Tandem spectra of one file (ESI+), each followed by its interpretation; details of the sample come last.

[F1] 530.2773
strong (>30%): 387.2530 [C24H35O4+] 126.0221 [C2H8NO3S+]
medium (5-30%): 388.2563 512.2687 [C26H42NO7S+ loss of H2O] 95.0855 [C7H11+] 107.0856 [C8H11+] 513.2711 86.0965 [C5H12N+] 81.0702 [C6H9+] 93.0709 [C7H9+] 121.1028 109.1014 [C8H13+] 133.1031 145.1014 [C11H13+] 398.3061 159.1166 [C12H15+] 119.0860 [C9H11+] 147.1189 208.0672 387.2072 105.0709 [C8H9+] 135.1185
weak (<5%): 447.3562 323.2431 [C16H35O6+] 149.1346 210.0463 161.1343 131.0876 199.1516 [C12H23S+] 123.1183 171.1191 351.2392 494.2691 213.1670 185.1353 209.1359
Result: Tentative composition C26H44NO8S+. Estimated probability 0.88. Observed at 3.4 min.

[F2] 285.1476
strong (>30%): 171.0806 [C12H11O+] 107.0493 [C7H7O+]
medium (5-30%): 239.1794 159.0827 133.0652 [C9H9O+] 172.0842 81.0701 [C6H9+] 147.0826 127.0755 [C7H11O2+] 241.1953 109.1025 95.0867 [C7H11+] 145.1034 185.1331 [C14H17+] 249.1278 [C18H17O+ loss of 2 H2O] 267.1744 93.0700 [C7H9+] 121.1028 211.1513 133.1014 [C10H13+] 157.1016 [C12H13+] 183.1198 131.0877 267.1423 147.1190 107.0870 121.0664 211.1154 169.1035 119.0871 197.1360 269.1942 135.0824 109.0663 163.0776 171.1195
Result: Ion formula C18H21O3+; adduct and structure open. Estimated probability 1.00. Observed at 3.3 min.
Candidates, with the chance of each: 0.24 Enterodiol, OCC(Cc1cccc(O)c1)C(CO)Cc1cccc(O)c1 as [M+H-H2O]+; 0.06 2,3-bis[(4-hydroxyphenyl)methyl]butane-1,4-diol, OCC(Cc1ccc(O)cc1)C(CO)Cc1ccc(O)cc1 as [M+H-H2O]+; 0.05 Oc1cccc(CC2COCC2Cc2cccc(O)c2)c1 as [M+H]+; 0.65 something else

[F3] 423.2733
strong (>30%): 351.2319 [C24H31O2+ loss of H8O4] 369.2425 [C24H33O3+ loss of 3 H2O] 323.2365 [C23H31O+] 305.2256 [C23H29+] 387.2532 [C24H35O4+ loss of 2 H2O] 341.2476 [C23H33O2+ loss of CH6O4] 352.2352
medium (5-30%): 95.0856 [C7H11+] 370.2460 405.2645 [C24H37O5+ loss of H2O] 211.1484 [C16H19+] 333.2209 [C24H29O+ loss of H10O5] 159.1169 [C12H15+] 126.0222 145.1014 [C11H13+] 197.1331 [C15H17+] 324.2404 223.1485 [C17H19+] 107.0857 [C8H11+] 243.1379 93.0699 [C7H9+] 147.1190 157.1013 [C12H13+] 109.1015 [C8H13+] 119.0856 [C9H11+] 199.1485 [C15H19+] 81.0700 [C6H9+] 121.1014 [C9H13+] 306.2289 227.1430 [C16H19O+] 183.1170 [C14H15+] 185.1356 133.1015 [C10H13+] 209.1328 [C16H17+] 388.2573 229.1590 [C16H21O+]
Result: Likely formula C24H38O6 ([M+H]+, ion C24H39O6+). Estimated probability 0.99. Observed at 3.3 min.
Candidates for C24H38O6 [M+H]+, with the chance of each: 0.09 CC(CCC(=O)O)C1CCC2C3C(=O)C(O)C4CC(O)CCC4(C)C3CC(O)C12C; 0.08 CC(CCC(=O)O)C1CCC2C3C(O)CC4CC(O)CCC4(C)C3C(=O)C(O)C12C; 0.83 something else

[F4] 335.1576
strong (>30%): 257.1282 [C15H17N2O2+ loss of C2H6O3] 285.1228 [C16H17N2O3+ loss of CH6O2] 303.1332 [C16H19N2O4+ loss of CH4O]
medium (5-30%): 258.1313 286.1258 304.1366 243.1128 [C14H15N2O2+ loss of C3H8O3] 126.0237 229.1339 [C14H17N2O+] 130.0654 [C9H8N+] 289.2204 210.1160 109.1013 [C8H13+] 95.0856 [C7H11+] 271.2095 81.0701 [C6H9+] 107.0857 [C8H11+] 121.1014 [C9H13+] 147.1191 111.0807 [C7H11O+] 145.1015 [C11H13+] 211.1161 166.0886 119.0857 [C9H11+] 199.9901 259.1470
weak (<5%): 133.1016 [C10H13+] 159.1189 299.2048 105.0702 [C8H9+] 93.0699 [C7H9+] 253.1952 317.2164 303.1010 86.0974 83.0856
Result: Likely formula C17H22N2O5 ([M+H]+, ion C17H23N2O5+). Estimated probability 0.95. Observed at 3.1 min.

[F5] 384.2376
strong (>30%): 285.1844 [C19H25O2+ loss of CH9NO4] 220.1333 [C13H18NO2+] 237.1608 331.1898 [C20H27O4+ loss of 2 H2O + NH3] 303.1958 [C19H27O3+ loss of CH7NO3] 126.0222 72.0817 131.0857 [C10H11+] 241.1009 167.1093 86.0966 199.1487 [C15H19+] 107.0856 [C8H11+] 180.1049 267.1748 [C19H23O+] 145.1015 [C11H13+] 81.0701 [C6H9+] 116.0722 121.0665 93.0700 [C7H9+] 239.1799 [C18H23+] 95.0856 [C7H11+] 149.0600 [C9H9O2+] 245.1542 70.0661 349.2102 333.2124 109.1025 133.1032
medium (5-30%): 119.0873 165.0934 261.1525 105.0712 147.1192 121.1028 159.1191
Result: Ion formula C20H34NO6+; adduct and structure open. Estimated probability 0.95. Observed at 3.1 min.

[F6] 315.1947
strong (>30%): 315.1952 [C20H27O3+ (precursor)] 269.1896 [C19H25O+ loss of CH2O2] 297.1892 251.1793 [C19H23+ loss of CH2O2 + H2O] 148.0758 299.2413 81.0700 [C6H9+] 215.1795 [C16H23+] 133.1014 [C10H13+] 107.0856 [C8H11+] 159.1170 [C12H15+]
medium (5-30%): 195.1173 [C15H15+] 211.1484 [C16H19+] 145.1015 [C11H13+] 131.0858 [C10H11+] 252.1828 157.1014 [C12H13+] 209.1340 [C16H17+] 147.0806 [C10H11O+] 95.0855 [C7H11+] 253.1950 [C19H25+ loss of CH2O3] 109.1013 [C8H13+] 121.1013 [C9H13+] 299.1375 147.1171 [C11H15+] 197.1326 [C15H17+] 270.1933 105.0712 229.1348 133.0651 [C9H9O+] 298.1927 297.2250 299.2043 173.1353 93.0700 [C7H9+] 119.0857 [C9H11+]
Result: Ion formula C20H27O3+; adduct and structure open. Estimated probability 1.00. Observed at 3.2 min.

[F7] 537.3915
strong (>30%): 84.0809 [C5H10N+] 129.1025 [C6H13N2O+] 537.3909 [C30H53N2O6+ (precursor)] 130.0865 [C6H12NO2+] 147.1130 [C6H15N2O2+]
medium (5-30%): 501.3694 [C30H49N2O4+ loss of 2 H2O] 519.3810 [C30H51N2O5+ loss of H2O] 520.3819 337.2520 85.0842 483.3592 [C30H47N2O3+ loss of 3 H2O] 502.3703
weak (<5%): 126.0222 148.0043 159.1166 [C12H15+] 161.1324 [C12H17+] 86.0967 [C5H12N+] 81.0701 [C6H9+] 180.1016 95.0854 133.1012 319.2412 131.0901 85.0649 128.0713 119.0854 148.1163 107.0855 145.1011 109.1013 70.0655 137.0602 175.1485 135.1173 93.0700 105.0702
Result: Likely formula C30H52N2O6 ([M+H]+, ion C30H53N2O6+). Estimated probability 0.98. Observed at 3.1 min.
Candidates for C30H52N2O6 [M+H]+, with the chance of each: 0.07 Lys-bMCA, CC(CCC(=O)NC(CCCCN)C(=O)O)C1CCC2C3C(O)C(O)C4CC(O)CCC4(C)C3CCC12C (in silico); 0.05 Lys-CA, CC(CCC(=O)NC(CCCCN)C(=O)O)C1CCC2C3C(O)CC4CC(O)CCC4(C)C3CC(O)C12C; 0.88 something else

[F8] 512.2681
strong (>30%): 126.0221 [C2H8NO3S+]
medium (5-30%): 387.2532 [C24H35O4+] 208.0640 [C7H14NO4S+] 476.2473 351.2318 [C24H31O2+] 369.2425 [C24H33O3+] 323.2365 105.0700 [C8H9+] 448.2516 494.2575 [C26H40NO6S+ loss of H2O] 333.2209 147.1190 107.0857 [C8H11+] 305.2311 145.1014 [C11H13+] 159.1191 95.0855 [C7H11+] 175.1120 [C12H15O+] 157.1013 [C12H13+] 466.2630 199.1487 [C15H19+] 81.0700 [C6H9+] 121.1013 [C9H13+] 133.1031 388.2556 109.1013 [C8H13+]
weak (<5%): 458.2353 119.0857 [C9H11+] 171.1194 [C10H19S+] 93.0709 [C7H9+] 135.1171 [C10H15+] 477.2498 163.1141 [C8H19OS+] 352.2349 185.1328 [C14H17+] 161.1325 [C12H17+]
Result: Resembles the [M+H-2H2O]+ spectrum of taurohyocholic acid (CC(CCC(=O)NCCS(=O)(=O)O)C1CCC2C3C(O)C(O)C4CC(O)CCC4(C)C3CCC12C, m/z 480.2778); the precursor differs by +O2. 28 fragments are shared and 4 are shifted. That gives C26H42NO7S+. Likely change: two more oxygens. The formula is firmer than the structure. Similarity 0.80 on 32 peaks. Observed at 3.4 min.

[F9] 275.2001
strong (>30%): 95.0856 [C7H11+] 121.1014 [C9H13+] 231.1743 [C16H23O+ loss of C2H4O] 107.0856 [C8H11+] 229.1953 [C17H25+ loss of CH2O2]
medium (5-30%): 81.0700 [C6H9+] 123.0806 [C8H11O+] 109.1013 [C8H13+] 213.1643 [C16H21+ loss of C2H6O2] 173.1327 [C13H17+] 109.0649 [C7H9O+] 93.0700 [C7H9+] 139.1120 [C9H15O+] 229.1597 [C16H21O+ loss of C2H6O] 147.0826 133.1031 107.0492 [C7H7O+] 167.1068 [C10H15O2+] 147.1172 [C11H15+] 119.0871 257.1900 [C18H25O+ loss of H2O] 105.0700 [C8H9+] 122.1049 97.0651 [C6H9O+] 159.1168 [C12H15+] 131.0874 135.1187 79.0552 [C6H7+] 188.0734 123.1186 157.1015 [C12H13+] 230.1979 96.0899 145.1033 149.0984 161.1346
Result: Ion formula C18H27O2+; adduct and structure open. Estimated probability 1.00. Observed at 3.3 min.

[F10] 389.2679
strong (>30%): 149.0235 [C8H5O3+] 353.2477 [C24H33O2+ loss of 2 H2O]
medium (5-30%): 159.1169 [C12H15+] 81.0701 [C6H9+] 95.0856 [C7H11+] 126.0222 371.2579 [C24H35O3+ loss of H2O] 145.1014 [C11H13+] 147.1170 [C11H15+] 247.1691 [C16H23O2+] 201.1642 [C15H21+] 354.2513 71.0858 [C5H11+] 107.0856 [C8H11+] 119.0857 [C9H11+] 133.1014 [C10H13+] 265.1792 [C16H25O3+] 121.1029 109.1013 [C8H13+] 57.0703 [C4H9+] 131.0858 [C10H11+] 135.1170 [C10H15+] 93.0700 [C7H9+] 211.1486 [C16H19+] 167.1092 335.2361 [C24H31O+ loss of 3 H2O] 167.0339 [C8H7O4+] 105.0700 [C8H9+] 173.1328 [C13H17+] 161.1326 [C12H17+] 185.1355 179.1069 [C11H15O2+] 67.0552 [C5H7+] 149.0963 [C10H13O+] 341.2482 [C23H33O2+ loss of CH4O2] 157.1012 [C12H13+]
Result: Ion formula C24H37O4+; adduct and structure open. Estimated probability 1.00. Observed at 3.1 min.

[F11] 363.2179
strong (>30%): 175.1119 [C12H15O+] 345.2061 [C21H29O4+ loss of H2O] 363.2182 [C21H31O5+ (precursor)] 147.1170 [C11H15+] 193.1257
medium (5-30%): 301.1790 [C19H25O3+ loss of C2H6O2] 274.0692 346.2145 [C21H30O4+•] 95.0856 [C7H11+] 283.1691 [C19H23O2+ loss of C2H8O3] 107.0856 [C8H11+] 81.0701 [C6H9+] 347.1918 105.0712 126.0237 151.0758 [C9H11O2+] 109.1013 [C8H13+] 119.0858 [C9H11+] 299.1684 121.1014 [C9H13+] 176.1153 329.1744 [C20H25O4+ loss of CH6O] 93.0709 [C7H9+] 157.1034 133.1032 281.1580 91.0543 [C7H7+] 241.1631 135.0810 [C9H11O+] 131.0875 145.1017 [C11H13+] 123.0821 67.0552 [C5H7+] 287.1647 [C18H23O3+ loss of C3H8O2] 319.1909 [C19H27O4+ loss of C2H4O] 345.1703
Result: Ion formula C21H31O5+; adduct and structure open. Estimated probability 1.00. Observed at 3.2 min.

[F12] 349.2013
strong (>30%): 349.2010 [C20H29O5+ (precursor)] 331.1899 [C20H27O4+ loss of H2O] 289.1792 [C18H25O3+ loss of C2H4O2] 303.1946 [C19H27O3+ loss of CH2O2] 285.1842 [C19H25O2+ loss of CH2O2 + H2O] 243.1741 [C17H23O+] 263.1637 [C16H23O3+ loss of C4H6O2] 225.1638 [C17H21+] 267.1743 [C19H23O+ loss of CH6O4]
medium (5-30%): 313.1844 95.0856 [C7H11+] 147.1170 [C11H15+] 109.1013 [C8H13+] 332.1929 304.1981 107.0856 [C8H11+] 81.0700 [C6H9+] 199.1484 [C15H19+] 145.1013 [C11H13+] 159.1191 257.1944 119.0858 [C9H11+] 290.1826 133.1014 [C10H13+] 239.1793 [C18H23+] 217.1624 269.1939 271.1688 [C18H23O2+ loss of C2H6O3] 126.0222 121.1014 [C9H13+] 315.1956 185.1356 157.1014 [C12H13+] 173.1352 287.2045 93.0709 [C7H9+]
Result: Likely formula C20H28O5 ([M+H]+, ion C20H29O5+). Estimated probability 0.87. Observed at 3.1 min.

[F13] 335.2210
strong (>30%): 289.2154 [C19H29O2+ loss of CH2O2] 271.2053 [C19H27O+ loss of CH2O2 + H2O] 317.2103 [C20H29O3+ loss of H2O] 253.1950 [C19H25+ loss of CH6O4] 95.0855 [C7H11+] 147.1170 [C11H15+] 109.1013 [C8H13+] 93.0700 [C7H9+]
medium (5-30%): 107.0857 [C8H11+] 81.0700 [C6H9+] 121.1015 [C9H13+] 149.1326 [C11H17+] 290.2192 133.1014 [C10H13+] 209.1330 145.1013 [C11H13+] 119.0857 [C9H11+] 299.1998 [C20H27O2+ loss of 2 H2O] 159.1169 [C12H15+] 193.1228 [C12H17O2+] 213.1645 [C16H21+] 135.1170 [C10H15+] 105.0712 207.1381 [C13H19O2+] 272.2084 229.1953 [C17H25+] 171.1195 123.1169 [C9H15+] 189.1280 [C13H17O+] 305.2104 [C19H29O3+ loss of CH2O] 131.0860 [C10H11+] 259.2057 [C18H27O+ loss of C2H4O3] 211.1484 197.1331 289.1848 318.2195 [C20H30O3+•]
Result: Likely formula C20H30O4 ([M+H]+, ion C20H31O4+). Estimated probability 0.82. Observed at 3.4 min.
Candidates for C20H30O4 [M+H]+, with the chance of each: 0.07 CC1(C(=O)O)CCCC2(C)C3CCC4CC3(CCC12)CC4C(=O)O; 0.06 Agathic acid, C=C1CCC2C(C)(C(=O)O)CCCC2(C)C1CCC(C)=CC(=O)O; 0.03 C=CC1(C)CC(O)C2(CCC3C(C)(C(=O)O)CCCC3(C)C2=O)C1; 0.84 something else

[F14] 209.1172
strong (>30%): 111.0442 [C6H7O2+ loss of C6H10O] 83.0493 [C5H7O+] 111.0805 [C7H11O+ loss of C5H6O2] 153.1275 [C10H17O+ loss of C2O2] 163.1117 [C11H15O+ loss of CH2O2]
medium (5-30%): 67.0546 [C5H7+] 135.1170 [C10H15+ loss of C2H2O3] 93.0699 [C7H9+] 191.1068 [C12H15O2+ loss of H2O] 145.1014 [C11H13+ loss of CH2O2 + H2O] 55.0183 [C3H3O+] 181.1223 [C11H17O2+ loss of CO] 107.0856 [C8H11+] 121.1013 [C9H13+ loss of C3H4O3] 81.0700 [C6H9+] 97.0648 [C6H9O+] 209.1204 79.0544 [C6H7+] 95.0855 [C7H11+] 119.0858 [C9H11+ loss of C3H6O3] 131.0857 [C10H11+ loss of C2H6O3] 91.0543 [C7H7+] 173.0962 [C12H13O+ loss of 2 H2O] 112.0474 149.0961 [C10H13O+ loss of C2H4O2] 109.1013 [C8H13+] 83.0857 [C6H11+] 69.0702 [C5H9+] 164.1164 55.0547 [C4H7+] 95.0492 [C6H7O+] 121.0652 [C8H9O+ loss of C4H8O2] 99.0440 [C5H7O2+] 125.0599 [C7H9O2+ loss of C5H8O]
weak (<5%): 117.0713 71.0495 [C4H7O+]
Result: Ion formula C12H17O3+; adduct and structure open. Possibly formed in the source. Estimated probability 1.00. Observed at 3.1 min.

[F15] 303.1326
strong (>30%): 257.1282 [C15H17N2O2+ loss of CH2O2] 180.1020 [C10H14NO2+]
medium (5-30%): 285.1227 [C16H17N2O3+ loss of H2O] 258.1323 229.1336 [C14H17N2O+ loss of C2H2O3] 303.1335 [C16H19N2O4+ (precursor)] 124.0758 [C7H10NO+] 126.0221 243.1128 [C14H15N2O2+ loss of C2H4O2] 286.1266
weak (<5%): 181.1057 95.0855 [C7H11+] 259.1421 81.0700 138.0916 230.1367 285.1832 239.1790 212.1075 119.0857 161.1324 107.0857 145.1017
Result: Likely formula C16H18N2O4 ([M+H]+, ion C16H19N2O4+). Estimated probability 0.90. Observed at 3.1 min.
Candidates for C16H18N2O4 [M+H]+, with the chance of each: 0.17 C=CC1=C(C)C(=CC2=C(C)C(CCC(=O)O)C(=O)N2)NC1=O; 0.83 something else

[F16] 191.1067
strong (>30%): 163.1117 [C11H15O+ loss of CO] 191.1069 [C12H15O2+ (precursor)] 145.1013 [C11H13+ loss of CH2O2] 173.0962 [C12H13O+ loss of H2O]
medium (5-30%): 131.0858 [C10H11+ loss of C2H4O2] 121.1013 [C9H13+ loss of C3H2O2] 135.1171 [C10H15+ loss of C2O2] 107.0856 [C8H11+ loss of C4H4O2] 147.1170 [C11H15+ loss of CO2] 149.0961 [C10H13O+ loss of C2H2O] 93.0699 [C7H9+ loss of C5H6O2] 119.0857 [C9H11+ loss of C3H4O2] 164.1154 135.0807 [C9H11O+ loss of C3H4O] 105.0700 [C8H9+ loss of C4H6O2] 91.0543 [C7H7+] 67.0546 [C5H7+] 79.0543 [C6H7+] 81.0700 [C6H9+] 117.0699 [C9H9+ loss of C3H6O2] 174.1002 181.1229 121.0652 [C8H9O+ loss of C4H6O] 133.0649 [C9H9O+ loss of C3H6O] 161.0597 [C10H9O2+ loss of C2H6] 155.0858 [C12H11+ loss of 2 H2O] 129.0716 55.0187 [C3H3O+] 146.1063 97.0658 [C6H9O+ loss of C6H6O]
weak (<5%): 145.0667 147.0822 131.0509 107.0502 [C7H7O+ loss of C5H8O] 83.0499 [C5H7O+] 133.1029
Result: Ion formula C12H15O2+; adduct and structure open. Estimated probability 1.00. Observed at 3.1 min.

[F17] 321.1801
strong (>30%): 168.1021 [C9H14NO2+] 150.0915 [C9H12NO+] 178.0865 [C10H12NO2+] 108.0809 [C7H10N+] 126.0916 [C7H12NO+] 275.1750 [C16H23N2O2+ loss of CH2O2]
medium (5-30%): 196.0974 [C10H14NO3+] 303.1692 [C17H23N2O3+ loss of H2O] 83.0857 [C6H11+] 136.0760 [C8H10NO+] 321.1796 [C17H25N2O4+ (precursor)] 169.1055 55.0547 [C4H7+] 293.1853 [C16H25N2O3+ loss of CO] 151.0951 179.0899 276.1783 304.1725 233.1651 [C14H21N2O+ loss of C3H4O3]
weak (<5%): 127.0950 134.0967 [C9H12N+] 109.0842 261.1599 197.1012 126.0221 285.1585 166.0861 120.0809 128.1070 95.0857 86.0965 81.0700
Result: Likely formula C17H24N2O4 ([M+H]+, ion C17H25N2O4+). Estimated probability 0.92. Observed at 3.2 min.

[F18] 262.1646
strong (>30%): 227.1277 [C12H19O4+ loss of H2O + NH3] 191.1069 [C12H15O2+ loss of H9NO3] 181.1225 [C11H17O2+ loss of CH7NO3] 163.1117 [C11H15O+ loss of CH9NO4] 111.0442 [C6H7O2+]
medium (5-30%): 216.1023 120.0809 228.1318 203.1432 209.1175 [C12H17O3+ loss of 2 H2O + NH3] 109.1013 [C8H13+] 153.1275 [C10H17O+] 192.1104 173.0966 [C12H13O+ loss of H11NO4] 135.1172 [C10H15+] 86.0966 207.1020 147.1190 121.1017 [C9H13+] 145.1015 [C11H13+] 67.0552 [C5H7+] 149.0980 111.0818 161.0984 95.0865 [C7H11+]
weak (<5%): 245.1566 182.1287 138.0930 126.0238 164.1177 81.0708 [C6H9+] 121.0857 137.0617 93.0710 [C7H9+] 91.0553 [C7H7+] 107.0503 [C7H7O+]
Result: Ion formula C12H24NO5+; adduct and structure open. Estimated probability 1.00. Observed at 3.1 min.

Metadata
Sample origin: Mus musculus
MS platform: Q-Exactive
Preparation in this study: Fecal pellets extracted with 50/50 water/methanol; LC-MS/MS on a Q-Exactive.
Sample: extract: 50/50 water/methanol; dose: 8 weeks; time: collection 17; latitude and longitude as deposited: 32.84 N, 117.26 W; material: feces; genotype: LDLR knockout; cage: 2; setting: In chamber; treatment: intermittent hypoxia (IHH); medium: high-fat diet
Dataset: Mouse Fecal Metabolites
Accession: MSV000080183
